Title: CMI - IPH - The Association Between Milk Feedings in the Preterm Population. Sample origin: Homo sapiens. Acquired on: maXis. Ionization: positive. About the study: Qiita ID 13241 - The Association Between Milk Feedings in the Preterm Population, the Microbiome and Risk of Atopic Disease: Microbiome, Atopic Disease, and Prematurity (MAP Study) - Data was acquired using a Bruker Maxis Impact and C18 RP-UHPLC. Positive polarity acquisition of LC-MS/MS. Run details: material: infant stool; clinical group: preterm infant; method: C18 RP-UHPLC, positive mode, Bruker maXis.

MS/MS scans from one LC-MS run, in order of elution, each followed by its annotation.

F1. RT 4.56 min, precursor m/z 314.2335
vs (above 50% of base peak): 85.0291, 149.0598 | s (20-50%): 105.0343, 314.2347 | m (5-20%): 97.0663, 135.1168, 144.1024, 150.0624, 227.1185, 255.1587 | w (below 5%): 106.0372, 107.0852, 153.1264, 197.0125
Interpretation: [M+H]+ of CAR 10:1, C17H31NO4 (rule-based lipid annotation).
Peak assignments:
314.2347 C17H32NO4+ (precursor)
255.1587 C14H23O4+ (loss of C3H9N)
153.1264 C10H17O+
149.0598 C9H9O2+
144.1024 C7H14NO2+
135.1168 C10H15+
107.0852 C8H11+
105.0343 C7H5O+
97.0663 C6H9O+
85.0291 C4H5O2+

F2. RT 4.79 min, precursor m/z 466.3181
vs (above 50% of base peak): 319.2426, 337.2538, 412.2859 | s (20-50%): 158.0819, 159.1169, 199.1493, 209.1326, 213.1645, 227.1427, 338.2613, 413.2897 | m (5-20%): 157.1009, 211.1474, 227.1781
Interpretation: Level 3: C26H43NO6 | [M+H]+ | glycocholic acid or isomer | CC(CCC(=O)NCC(=O)O)C1CCC2C3C(O)CC4CC(O)CCC4(C)C3CC(O)C12C.
Peak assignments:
412.2859 C26H38NO3+ (loss of 3 H2O)
337.2538 C24H33O+
319.2426 C24H31+
227.1781 C17H23+
227.1427 C16H19O+
213.1645 C16H21+
211.1474 C16H19+
209.1326 C16H17+
199.1493 C15H19+
159.1169 C12H15+
158.0819 C7H12NO3+
157.1009 C12H13+

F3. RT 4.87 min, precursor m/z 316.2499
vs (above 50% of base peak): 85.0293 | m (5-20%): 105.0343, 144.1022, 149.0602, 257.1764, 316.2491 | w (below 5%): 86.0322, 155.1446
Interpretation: CAR 10:0, C17H33NO4, [M+H]+; acylcarnitine by its class-specific fragments. Branching and the place of the chain on the backbone are not determined.
Peak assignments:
316.2491 C17H34NO4+ (precursor)
257.1764 C14H25O4+ (loss of C3H9N)
155.1446 C10H19O+
149.0602 C9H9O2+
144.1022 C7H14NO2+
105.0343 C7H5O+
85.0293 C4H5O2+

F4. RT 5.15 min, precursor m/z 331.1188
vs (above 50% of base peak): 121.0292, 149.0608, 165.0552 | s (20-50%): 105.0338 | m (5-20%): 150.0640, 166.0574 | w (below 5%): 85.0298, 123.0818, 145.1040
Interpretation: Ion C18H19O6+, likely [M+H]+ of C18H18O6; structure open. (p = 1.00).
Ranked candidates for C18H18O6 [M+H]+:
O=C(OCCOCCOC(=O)c1ccc(O)cc1)c1ccccc1 (in silico): 0.17
O=C(OCCOCCOC(=O)c1ccccc1O)c1ccccc1 (in silico): 0.06
something else: 0.77
Peak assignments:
165.0552 C9H9O3+
149.0608 C9H9O2+
123.0818 C8H11O+
121.0292 C7H5O2+
105.0338 C7H5O+
85.0298 C4H5O2+

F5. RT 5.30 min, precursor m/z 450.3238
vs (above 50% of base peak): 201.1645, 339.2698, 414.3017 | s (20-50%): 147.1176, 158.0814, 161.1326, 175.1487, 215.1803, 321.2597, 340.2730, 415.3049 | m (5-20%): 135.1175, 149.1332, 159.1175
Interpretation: Putatively Glycoursodeoxycholic acid (C26H43NO5, [M+H]+): OC1CCC2(C)C(C1)CC(O)C1C2CCC2(C)C(C(C)CCC(=O)NCC(=O)O)CCC12 Ambiguous: glycodeoxycholic acid (CC(CCC(=O)NCC(=O)O)C1CCC2C3CCC4CC(O)CCC4(C)C3CC(O)C12C) fits too.
Peak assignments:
414.3017 C26H40NO3+ (loss of 2 H2O)
339.2698 C24H35O+
321.2597 C24H33+
215.1803 C16H23+
201.1645 C15H21+
175.1487 C13H19+
161.1326 C12H17+
159.1175 C12H15+
158.0814 C7H12NO3+
149.1332 C11H17+
147.1176 C11H15+
135.1175 C10H15+

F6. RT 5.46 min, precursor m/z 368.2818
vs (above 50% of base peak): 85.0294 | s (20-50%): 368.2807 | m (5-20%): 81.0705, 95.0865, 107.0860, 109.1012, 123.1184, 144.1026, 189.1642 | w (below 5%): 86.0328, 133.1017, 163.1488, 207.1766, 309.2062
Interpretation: acylcarnitine; CAR 14:2; C21H37NO4; [M+H]+. The chain is known only by its carbons and double bonds.
Peak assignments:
368.2807 C21H38NO4+ (precursor)
309.2062 C18H29O4+ (loss of C3H9N)
189.1642 C14H21+
163.1488 C12H19+
144.1026 C7H14NO2+
133.1017 C10H13+
123.1184 C9H15+
109.1012 C8H13+
107.0860 C8H11+
95.0865 C7H11+
85.0294 C4H5O2+
81.0705 C6H9+

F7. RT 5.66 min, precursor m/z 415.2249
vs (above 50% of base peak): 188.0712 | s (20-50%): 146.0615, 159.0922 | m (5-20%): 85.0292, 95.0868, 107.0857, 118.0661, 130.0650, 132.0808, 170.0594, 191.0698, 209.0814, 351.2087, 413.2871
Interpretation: Ion C23H31N2O5+, likely [M+H]+ of C23H30N2O5; structure open. (p = 0.93).
Peak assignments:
351.2087 C22H27N2O2+ (loss of CH2O2 + H2O)
209.0814 C11H13O4+
191.0698 C11H11O3+
188.0712 C11H10NO2+
170.0594 C11H8NO+
159.0922 C10H11N2+
146.0615 C9H8NO+
132.0808 C9H10N+
130.0650 C9H8N+
118.0661 C8H8N+
107.0857 C8H11+
95.0868 C7H11+
85.0292 C4H5O2+

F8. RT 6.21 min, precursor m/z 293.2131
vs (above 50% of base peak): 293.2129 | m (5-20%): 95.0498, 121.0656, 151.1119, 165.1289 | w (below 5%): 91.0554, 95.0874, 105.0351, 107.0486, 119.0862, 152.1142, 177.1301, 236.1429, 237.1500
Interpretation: The ion is C18H29O3+. (p = 1.00).
Peak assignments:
293.2129 C18H29O3+ (precursor)
237.1500 C14H21O3+ (loss of C4H8)
177.1301 C12H17O+
165.1289 C11H17O+
151.1119 C10H15O+
121.0656 C8H9O+
119.0862 C9H11+
107.0486 C7H7O+
105.0351 C7H5O+
95.0874 C7H11+
95.0498 C6H7O+
91.0554 C7H7+

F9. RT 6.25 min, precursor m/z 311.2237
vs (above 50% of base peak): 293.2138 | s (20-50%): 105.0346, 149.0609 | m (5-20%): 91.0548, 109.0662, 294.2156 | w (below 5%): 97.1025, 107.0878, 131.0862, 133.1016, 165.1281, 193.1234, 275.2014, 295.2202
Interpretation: The ion is C18H31O4+. (p = 0.90).
Peak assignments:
293.2138 C18H29O3+ (loss of H2O)
275.2014 C18H27O2+ (loss of 2 H2O)
193.1234 C12H17O2+
165.1281 C11H17O+
149.0609 C9H9O2+
133.1016 C10H13+
109.0662 C7H9O+
105.0346 C7H5O+
91.0548 C7H7+

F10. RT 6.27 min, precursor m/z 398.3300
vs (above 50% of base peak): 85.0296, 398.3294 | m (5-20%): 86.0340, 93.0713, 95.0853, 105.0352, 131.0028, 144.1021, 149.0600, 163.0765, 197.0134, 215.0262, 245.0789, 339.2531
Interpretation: Fragments are those of a acylcarnitine. Mass fits CAR 16:1, C23H43NO4, as [M+H]+.
Peak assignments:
398.3294 C23H44NO4+ (precursor)
339.2531 C20H35O4+ (loss of C3H9N)
163.0765 C10H11O2+
149.0600 C9H9O2+
144.1021 C7H14NO2+
105.0352 C7H5O+
95.0853 C7H11+
93.0713 C7H9+
85.0296 C4H5O2+

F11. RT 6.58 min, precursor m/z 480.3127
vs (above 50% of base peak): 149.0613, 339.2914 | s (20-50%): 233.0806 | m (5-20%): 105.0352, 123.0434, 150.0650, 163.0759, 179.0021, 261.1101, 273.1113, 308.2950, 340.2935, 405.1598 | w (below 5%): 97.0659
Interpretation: Level 3: LPE 18:1 | C23H46NO7P | [M+H]+.
Peak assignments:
339.2914 C21H39O3+
308.2950 C20H38NO+
273.1113 C9H22O7P+
163.0759 C10H11O2+
149.0613 C9H9O2+
123.0434 C7H7O2+
105.0352 C7H5O+
97.0659 C6H9O+

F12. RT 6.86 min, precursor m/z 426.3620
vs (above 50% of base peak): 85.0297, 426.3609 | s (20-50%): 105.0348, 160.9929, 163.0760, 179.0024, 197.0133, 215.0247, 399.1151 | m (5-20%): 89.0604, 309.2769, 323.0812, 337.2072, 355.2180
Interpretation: acylcarnitine; CAR 18:1; C25H47NO4; [M+H]+.
Peak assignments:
426.3609 C25H48NO4+ (precursor)
309.2769 C20H37O2+
163.0760 C10H11O2+
105.0348 C7H5O+
85.0297 C4H5O2+

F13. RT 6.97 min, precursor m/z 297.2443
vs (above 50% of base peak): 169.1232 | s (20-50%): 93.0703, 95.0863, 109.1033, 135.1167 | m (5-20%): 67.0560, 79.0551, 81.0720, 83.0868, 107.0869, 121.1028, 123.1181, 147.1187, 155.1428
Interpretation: The ion is C18H33O3+. (p = 1.00).
Peak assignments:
169.1232 C10H17O2+
155.1428 C10H19O+
147.1187 C11H15+
135.1167 C10H15+
123.1181 C9H15+
121.1028 C9H13+
109.1033 C8H13+
107.0869 C8H11+
95.0863 C7H11+
93.0703 C7H9+
83.0868 C6H11+
81.0720 C6H9+
79.0551 C6H7+
67.0560 C5H7+

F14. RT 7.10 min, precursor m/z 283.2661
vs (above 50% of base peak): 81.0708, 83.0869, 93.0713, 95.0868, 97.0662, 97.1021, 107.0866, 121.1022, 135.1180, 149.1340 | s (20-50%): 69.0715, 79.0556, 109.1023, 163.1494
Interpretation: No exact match. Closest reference: Lactobacillic acid, CCCCCCC1CC1CCCCCCCCCC(=O)O ([M+H]+ 297.2788), shifted by -14.0157 (-CH2). So [M+H]+ of C18H34O2. Most simply one CH2 fewer (demethylated form or lower homolog), position undetermined. Treat the relationship as a lead only.
Peak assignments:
149.1340 C11H17+
135.1180 C10H15+
121.1022 C9H13+
109.1023 C8H13+
107.0866 C8H11+
97.1021 C7H13+
97.0662 C6H9O+
95.0868 C7H11+
93.0713 C7H9+
83.0869 C6H11+
81.0708 C6H9+
79.0556 C6H7+
69.0715 C5H9+

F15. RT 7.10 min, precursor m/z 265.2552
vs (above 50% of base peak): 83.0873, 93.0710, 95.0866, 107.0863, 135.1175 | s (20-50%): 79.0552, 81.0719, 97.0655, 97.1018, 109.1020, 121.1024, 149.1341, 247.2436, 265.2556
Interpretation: The ion is C18H33O+. (p = 1.00).
Peak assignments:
265.2556 C18H33O+ (precursor)
247.2436 C18H31+ (loss of H2O)
149.1341 C11H17+
135.1175 C10H15+
121.1024 C9H13+
109.1020 C8H13+
107.0863 C8H11+
97.1018 C7H13+
97.0655 C6H9O+
95.0866 C7H11+
93.0710 C7H9+
83.0873 C6H11+
81.0719 C6H9+
79.0552 C6H7+

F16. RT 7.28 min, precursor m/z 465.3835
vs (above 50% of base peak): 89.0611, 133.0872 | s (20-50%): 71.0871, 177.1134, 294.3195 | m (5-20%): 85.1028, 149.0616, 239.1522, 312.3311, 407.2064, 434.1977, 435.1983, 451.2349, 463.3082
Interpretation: Ion C25H53O7+, likely [M+H]+ of C25H52O7; structure open. Likely class: Organooxygen compounds. (p = 0.92).
Ranked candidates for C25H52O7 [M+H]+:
CCCCCCCCCCCCCOCCOCCOCCOCCOCCOCCO: 0.42
CC(C)CCCCCCCCCCOCCOCCOCCOCCOCCOCCO: 0.05
something else: 0.53
Peak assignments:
239.1522 C10H23O6+
149.0616 C9H9O2+
85.1028 C6H13+
71.0871 C5H11+

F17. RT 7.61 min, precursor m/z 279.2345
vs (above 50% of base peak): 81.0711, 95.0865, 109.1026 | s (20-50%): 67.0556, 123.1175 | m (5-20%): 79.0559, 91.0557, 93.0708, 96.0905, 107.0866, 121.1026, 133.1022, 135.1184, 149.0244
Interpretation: FA 18:3, C18H30O2, [M+H]+ (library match). (fatty acid).
Peak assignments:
135.1184 C10H15+
133.1022 C10H13+
123.1175 C9H15+
121.1026 C9H13+
109.1026 C8H13+
107.0866 C8H11+
95.0865 C7H11+
93.0708 C7H9+
81.0711 C6H9+
79.0559 C6H7+
67.0556 C5H7+

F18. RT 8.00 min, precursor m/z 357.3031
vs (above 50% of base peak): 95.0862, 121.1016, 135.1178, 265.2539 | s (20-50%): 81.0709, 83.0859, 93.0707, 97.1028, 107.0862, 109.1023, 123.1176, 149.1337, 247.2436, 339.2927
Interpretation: Lipid MG 18:1 (C21H40O4, [M+H]+), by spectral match. (monoacylglycerol).
Peak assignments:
339.2927 C21H39O3+ (loss of H2O)
265.2539 C18H33O+ (loss of C3H8O3)
247.2436 C18H31+
149.1337 C11H17+
135.1178 C10H15+
123.1176 C9H15+
121.1016 C9H13+
109.1023 C8H13+
107.0862 C8H11+
97.1028 C7H13+
95.0862 C7H11+
93.0707 C7H9+
83.0859 C6H11+
81.0709 C6H9+

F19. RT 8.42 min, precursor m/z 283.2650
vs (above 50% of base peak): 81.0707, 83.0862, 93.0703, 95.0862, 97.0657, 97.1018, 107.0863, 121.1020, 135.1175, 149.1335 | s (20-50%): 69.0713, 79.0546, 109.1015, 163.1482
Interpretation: Ion C18H35O2+, likely [M+H]+ of C18H34O2; structure open. Likely class: Fatty Acyls. (p = 0.86).
Peak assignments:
149.1335 C11H17+
135.1175 C10H15+
121.1020 C9H13+
109.1015 C8H13+
107.0863 C8H11+
97.1018 C7H13+
97.0657 C6H9O+
95.0862 C7H11+
93.0703 C7H9+
83.0862 C6H11+
81.0707 C6H9+
79.0546 C6H7+
69.0713 C5H9+

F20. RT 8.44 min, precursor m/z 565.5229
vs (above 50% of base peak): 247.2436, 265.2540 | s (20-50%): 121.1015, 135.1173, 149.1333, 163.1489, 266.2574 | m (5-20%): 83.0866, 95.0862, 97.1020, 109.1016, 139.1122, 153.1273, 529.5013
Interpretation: The ion is C36H69O4+. Likely class: Fatty Acyls. (p = 1.00).
Peak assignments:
529.5013 C36H65O2+ (loss of 2 H2O)
265.2540 C18H33O+
247.2436 C18H31+
163.1489 C12H19+
153.1273 C10H17O+
149.1333 C11H17+
139.1122 C9H15O+
135.1173 C10H15+
121.1015 C9H13+
109.1016 C8H13+
97.1020 C7H13+
95.0862 C7H11+
83.0866 C6H11+

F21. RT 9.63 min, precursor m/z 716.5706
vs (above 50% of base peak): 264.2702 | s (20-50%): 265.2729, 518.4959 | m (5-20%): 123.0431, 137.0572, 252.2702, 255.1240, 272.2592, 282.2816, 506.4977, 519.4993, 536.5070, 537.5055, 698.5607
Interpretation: Ion C40H78NO9+, likely [M+H]+ of C40H77NO9; structure open. Likely class: Sphingolipids. (p = 0.98).
Peak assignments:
698.5607 C40H76NO8+ (loss of H2O)
537.5055 C38H65O+
536.5070 C34H66NO3+
518.4959 C34H64NO2+
506.4977 C33H64NO2+
282.2816 C18H36NO+
272.2592 C16H34NO2+
264.2702 C18H34N+
255.1240 C13H19O5+
252.2702 C17H34N+
123.0431 C7H7O2+

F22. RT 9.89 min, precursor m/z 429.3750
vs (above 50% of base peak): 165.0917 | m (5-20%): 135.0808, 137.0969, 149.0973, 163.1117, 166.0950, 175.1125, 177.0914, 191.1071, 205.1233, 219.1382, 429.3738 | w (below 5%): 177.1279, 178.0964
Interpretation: The ion is C29H49O2+. Likely class: Prenol lipids. (p = 0.99).
Ranked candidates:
Cc1c(C)c2c(c(C)c1O)C=CC(C)(CCCC(C)CCCC(C)CCCC(C)C)O2 as [M+H]+: 0.12
Tocopherylquinone, CC1=C(C)C(=O)C(CCC(C)(O)CCCC(C)CCCC(C)CCCC(C)C)=C(C)C1=O as [M+H-H2O]+: 0.09
Cc1c(C)c2c(c(C)c1O)CCC(C)(CCCC(C)CCCC(C)CCCC(C)(C)O)O2 as [M+H-H2O]+: 0.04
13-hydroxy-alpha-tocopherol, Cc1c(C)c2c(c(C)c1O)CCC(C)(CCCC(C)CCCC(C)CCCC(C)CO)O2 as [M+H-H2O]+: 0.03
something else: 0.72
Peak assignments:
429.3738 C29H49O2+ (precursor)
219.1382 C14H19O2+
205.1233 C13H17O2+
191.1071 C12H15O2+
177.1279 C12H17O+
177.0914 C11H13O2+
175.1125 C12H15O+
165.0917 C10H13O2+
163.1117 C11H15O+
149.0973 C10H13O+
137.0969 C9H13O+
135.0808 C9H11O+

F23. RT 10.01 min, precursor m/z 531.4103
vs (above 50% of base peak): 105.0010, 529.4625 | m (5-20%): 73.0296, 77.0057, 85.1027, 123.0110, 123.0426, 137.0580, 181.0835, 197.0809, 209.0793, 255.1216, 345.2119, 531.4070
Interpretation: Ion C30H59O5S+, likely [M+H]+ of C30H58O5S; structure open. Likely class: Carboxylic acids and derivatives. (p = 0.95).
Ranked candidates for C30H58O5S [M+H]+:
Didodecyl 3,3'-sulphinylbispropionate, CCCCCCCCCCCCOC(=O)CC[S+]([O-])CCC(=O)OCCCCCCCCCCCC: 0.22
CCCCCCCCCCCCOC(=O)CCSCC(O)C(=O)OCCCCCCCCCCCC: 0.07
CCCCCCCCCCCCOC(=O)CCSCCC(=O)OCCCCCCCCCCCCO (in silico): 0.04
something else: 0.67
Peak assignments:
531.4070 C30H59O5S+ (precursor)
345.2119 C18H33O4S+
197.0809 C10H13O4+
123.0426 C7H7O2+
123.0110 C3H7O3S+
105.0010 C3H5O2S+
85.1027 C6H13+
77.0057 C2H5OS+
73.0296 C3H5O2+

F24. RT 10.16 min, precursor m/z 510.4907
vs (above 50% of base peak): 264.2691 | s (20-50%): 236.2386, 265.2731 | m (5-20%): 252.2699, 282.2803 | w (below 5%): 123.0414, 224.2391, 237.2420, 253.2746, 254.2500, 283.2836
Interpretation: Fragments are those of a ceramide. Mass fits Cer 18:1;O2/14:0, C32H63NO3, as [M+H]+.
Peak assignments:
282.2803 C18H36NO+
264.2691 C18H34N+
252.2699 C17H34N+
236.2386 C16H30N+
224.2391 C15H30N+

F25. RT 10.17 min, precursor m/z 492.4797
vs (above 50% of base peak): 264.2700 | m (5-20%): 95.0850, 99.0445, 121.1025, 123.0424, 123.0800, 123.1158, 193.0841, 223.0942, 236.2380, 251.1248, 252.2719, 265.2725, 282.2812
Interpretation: Lipid: Cer 18:1;O2/14:0 (C32H63NO3, [M+H-H2O]+).
Peak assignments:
282.2812 C18H36NO+
264.2700 C18H34N+
252.2719 C17H34N+
236.2380 C16H30N+
123.1158 C9H15+
123.0800 C8H11O+
121.1025 C9H13+
99.0445 C5H7O2+
95.0850 C7H11+

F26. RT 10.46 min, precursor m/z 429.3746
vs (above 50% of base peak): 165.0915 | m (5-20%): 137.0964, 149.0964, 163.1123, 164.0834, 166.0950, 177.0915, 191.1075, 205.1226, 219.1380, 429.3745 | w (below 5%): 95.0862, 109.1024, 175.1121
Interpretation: Ion C29H49O2+, likely [M+H]+ of C29H48O2; structure open. Likely class: Prenol lipids. (p = 0.74).
Ranked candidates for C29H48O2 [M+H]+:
C=C(C)CCCC(C)CCCC(C)CCCC1(C)CCc2c(C)c(O)c(C)c(C)c2O1: 0.30
C=C(C)C(CCC(C)CCCC(C)C)CCC1(C)CCc2c(C)c(O)c(C)c(C)c2O1: 0.03
something else: 0.67
Peak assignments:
429.3745 C29H49O2+ (precursor)
219.1380 C14H19O2+
205.1226 C13H17O2+
191.1075 C12H15O2+
177.0915 C11H13O2+
175.1121 C12H15O+
165.0915 C10H13O2+
163.1123 C11H15O+
149.0964 C10H13O+
137.0964 C9H13O+

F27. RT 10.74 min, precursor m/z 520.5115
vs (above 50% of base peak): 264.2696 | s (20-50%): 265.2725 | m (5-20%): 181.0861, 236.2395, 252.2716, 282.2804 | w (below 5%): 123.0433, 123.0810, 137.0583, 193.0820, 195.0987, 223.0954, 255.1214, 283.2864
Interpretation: Lipid: Cer 18:1;O2/16:0 (C34H67NO3, [M+H-H2O]+).
Peak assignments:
282.2804 C18H36NO+
264.2696 C18H34N+
252.2716 C17H34N+
236.2395 C16H30N+
123.0433 C7H7O2+
